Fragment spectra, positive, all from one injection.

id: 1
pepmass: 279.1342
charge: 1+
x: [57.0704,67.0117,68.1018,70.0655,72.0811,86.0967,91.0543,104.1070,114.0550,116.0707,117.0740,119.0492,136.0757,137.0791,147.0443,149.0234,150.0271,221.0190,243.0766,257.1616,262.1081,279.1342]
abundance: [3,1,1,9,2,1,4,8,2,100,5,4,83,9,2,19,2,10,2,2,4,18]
assignment: [null,null,null,"C4H8N+ pyrrolinium (proline/pyrrolidine immonium)","C4H10N+","C5H12N+","C7H7+ benzyl/tropylium",null,"C5H8NO2+ (*N1CCCC1C(=O)O)","C5H10NO2+ (*N1CCCC1C(=O)O)",null,"C8H7O+","C8H10NO+ tyrosine immonium",null,"C9H7O2+","C8H5O3+",null,null,null,null,"C14H16NO4+ (loss of NH3)","C14H19N2O4+ precursor"]
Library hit: tyrosyl-proline; C14H18N2O4; [M+H]+; NC(Cc1ccc(O)cc1)C(=O)N1CCCC1C(=O)O. Regioisomers cannot be ruled out by MS2. Retention 31 s.

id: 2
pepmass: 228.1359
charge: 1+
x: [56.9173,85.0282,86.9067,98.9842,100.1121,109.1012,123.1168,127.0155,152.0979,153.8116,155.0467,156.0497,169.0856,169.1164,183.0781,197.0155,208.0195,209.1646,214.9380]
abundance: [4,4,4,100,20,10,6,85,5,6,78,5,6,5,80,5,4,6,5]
assignment: [null,null,null,"H4O4P+",null,"C8H13+",null,"C2H8O4P+",null,null,"C4H12O4P+ (loss of C4H11N)",null,null,null,"C6H16O4P+ (loss of C2H7N)",null,null,null,null]
Ion C8H23NO4P+, likely [M+NH4]+ of C8H19O4P; structure open. Estimated probability 0.95. Retention 148 s.
Possible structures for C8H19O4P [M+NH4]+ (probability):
  butyl diethyl phosphate, CCCCOP(=O)(OCC)OCC: 0.40
  diethyl 2-methylpropyl phosphate, CCOP(=O)(OCC)OCC(C)C: 0.03
  not listed: 0.57

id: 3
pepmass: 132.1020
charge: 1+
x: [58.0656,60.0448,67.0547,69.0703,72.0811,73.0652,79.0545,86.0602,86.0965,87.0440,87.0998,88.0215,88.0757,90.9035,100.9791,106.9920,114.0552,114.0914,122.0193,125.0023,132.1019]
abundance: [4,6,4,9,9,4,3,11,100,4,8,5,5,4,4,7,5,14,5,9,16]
assignment: ["C3H8N+ (loss of C3H6O2)","C2H6NO+ (loss of C4H8O)",null,"C5H9+ (loss of CH5NO2)","C4H10N+ (loss of C2H4O2)",null,null,"C4H8NO+ (loss of C2H6O)","C5H12N+ (loss of CH2O2)",null,null,null,"C4H10NO+ (loss of C2H4O)",null,null,null,null,"C6H12NO+ (loss of H2O)",null,null,"C6H14NO2+ precursor"]
Ion C6H14NO2+, likely [M+H]+ of C6H13NO2; structure open. Estimated probability 0.96. Retention 148 s.
Possible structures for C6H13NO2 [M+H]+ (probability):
  Leucine, CC(C)CC(N)C(=O)O: 0.28
  Isoleucine, CCC(C)C(N)C(=O)O: 0.10
  not listed: 0.62

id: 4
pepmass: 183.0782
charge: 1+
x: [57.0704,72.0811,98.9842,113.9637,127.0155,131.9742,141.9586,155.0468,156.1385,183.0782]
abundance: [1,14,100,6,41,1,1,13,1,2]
assignment: [null,null,"H4O4P+ (loss of C6H12)",null,"C2H8O4P+ (loss of C4H8)",null,null,"C4H12O4P+ (loss of C2H4)",null,"C6H16O4P+ precursor"]
Triethyl phosphate, CCOP(=O)(OCC)OCC; C6H15O4P, [M+H]+. No standard was run. Estimated probability 0.97. Retention 155 s.
Possible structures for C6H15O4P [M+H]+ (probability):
  Triethyl phosphate, CCOP(=O)(OCC)OCC: 0.97
  not listed: 0.03

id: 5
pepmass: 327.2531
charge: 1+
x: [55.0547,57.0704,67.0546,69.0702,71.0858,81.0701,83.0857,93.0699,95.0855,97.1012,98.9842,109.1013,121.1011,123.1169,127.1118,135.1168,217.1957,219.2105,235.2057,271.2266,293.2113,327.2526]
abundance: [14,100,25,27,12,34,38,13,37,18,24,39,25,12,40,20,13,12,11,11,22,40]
assignment: ["C4H7+","C4H9+","C5H7+","C5H9+","C5H11+","C6H9+","C6H11+","C7H9+","C7H11+","C7H13+",null,"C8H13+","C9H13+","C9H15+","C8H15O+","C10H15+",null,"C16H27+","C16H27O+ (loss of C3H8O3)",null,null,"C19H35O4+ precursor"]
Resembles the [M+H-H2O]+ spectrum of MG 16:1 (m/z 311.2581); the precursor differs by +O. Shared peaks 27, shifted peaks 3. That gives C19H35O4+. Treat the relationship as a lead only. Retention 296 s.

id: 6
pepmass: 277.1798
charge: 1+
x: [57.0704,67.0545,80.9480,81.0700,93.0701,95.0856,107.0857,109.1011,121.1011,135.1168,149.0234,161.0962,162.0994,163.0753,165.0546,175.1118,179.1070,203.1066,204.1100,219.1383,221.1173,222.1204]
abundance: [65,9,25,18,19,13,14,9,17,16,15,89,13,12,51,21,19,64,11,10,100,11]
assignment: ["C4H9+","C5H7+",null,"C6H9+","C7H9+","C7H11+","C8H11+","C8H13+","C9H13+","C10H15+","C8H5O3+","C11H13O+",null,"C10H11O2+","C9H9O3+","C12H15O+","C11H15O2+ (loss of C6H10O)","C13H15O2+ (loss of C4H10O)",null,"C14H19O2+ (loss of C3H6O)","C13H17O3+ (loss of C4H8)",null]
Composition C17H25O3+; not identified further. Estimated probability 1.00. Retention 317 s.

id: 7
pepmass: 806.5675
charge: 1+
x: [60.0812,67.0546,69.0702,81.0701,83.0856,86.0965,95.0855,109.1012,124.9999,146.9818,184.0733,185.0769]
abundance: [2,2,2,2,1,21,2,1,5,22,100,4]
assignment: [null,null,null,null,null,"C5H12N+",null,null,"C2H6O4P+",null,"C5H15NO4P+",null]
[M+H]+ of PC 38:6, C46H80NO8P. Estimated probability 0.95. Retention 410 s.

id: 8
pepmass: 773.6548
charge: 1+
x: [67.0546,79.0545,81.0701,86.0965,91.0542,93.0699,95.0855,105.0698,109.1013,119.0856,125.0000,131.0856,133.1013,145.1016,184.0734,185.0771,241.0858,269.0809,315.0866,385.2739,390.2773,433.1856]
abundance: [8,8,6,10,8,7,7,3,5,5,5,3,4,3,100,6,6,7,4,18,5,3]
assignment: ["C5H7+","C6H7+","C6H9+","C5H12N+","C7H7+","C7H9+","C7H11+",null,"C8H13+","C9H11+","C2H6O4P+",null,null,null,"C5H15NO4P+",null,null,null,null,"C25H37O3+","C20H41NO4P+",null]
Fragments are those of a sphingomyelin. Mass fits SM 39:1;O2, C44H89N2O6P, as [M+H]+. Retention 419 s.

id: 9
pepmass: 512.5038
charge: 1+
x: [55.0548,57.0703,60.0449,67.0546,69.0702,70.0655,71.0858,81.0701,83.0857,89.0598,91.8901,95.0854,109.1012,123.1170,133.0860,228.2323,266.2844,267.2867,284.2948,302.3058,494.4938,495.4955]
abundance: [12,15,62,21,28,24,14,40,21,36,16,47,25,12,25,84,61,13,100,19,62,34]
assignment: ["C4H7+","C4H9+","C2H6NO+","C5H7+","C5H9+","C4H8N+","C5H11+","C6H9+","C6H11+",null,null,"C7H11+","C8H13+","C9H15+",null,"C14H30NO+","C18H36N+",null,"C18H38NO+","C18H40NO2+","C32H64NO2+ (loss of H2O)",null]
Ion C32H66NO3+, likely [M+H]+ of C32H65NO3; structure open. Estimated probability 0.98. Retention 432 s.

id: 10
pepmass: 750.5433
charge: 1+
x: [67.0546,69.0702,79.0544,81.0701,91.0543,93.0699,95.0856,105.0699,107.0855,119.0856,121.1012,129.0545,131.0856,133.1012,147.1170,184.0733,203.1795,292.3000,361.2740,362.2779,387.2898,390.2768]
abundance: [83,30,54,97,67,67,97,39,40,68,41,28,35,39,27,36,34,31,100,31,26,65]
assignment: ["C5H7+","C5H9+","C6H7+","C6H9+","C7H7+","C7H9+","C7H11+","C8H9+","C8H11+","C9H11+","C9H13+","C6H9O3+","C10H11+","C10H13+","C11H15+","C5H15NO4P+","C15H23+","C20H38N+","C23H37O3+",null,"C25H39O3+","C20H41NO4P+"]
Composition C43H77NO7P+; not identified further. Estimated probability 0.96. Retention 489 s.

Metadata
Organism: Homo sapiens
Instrument: Q Exactive
Material: human milk
Accession: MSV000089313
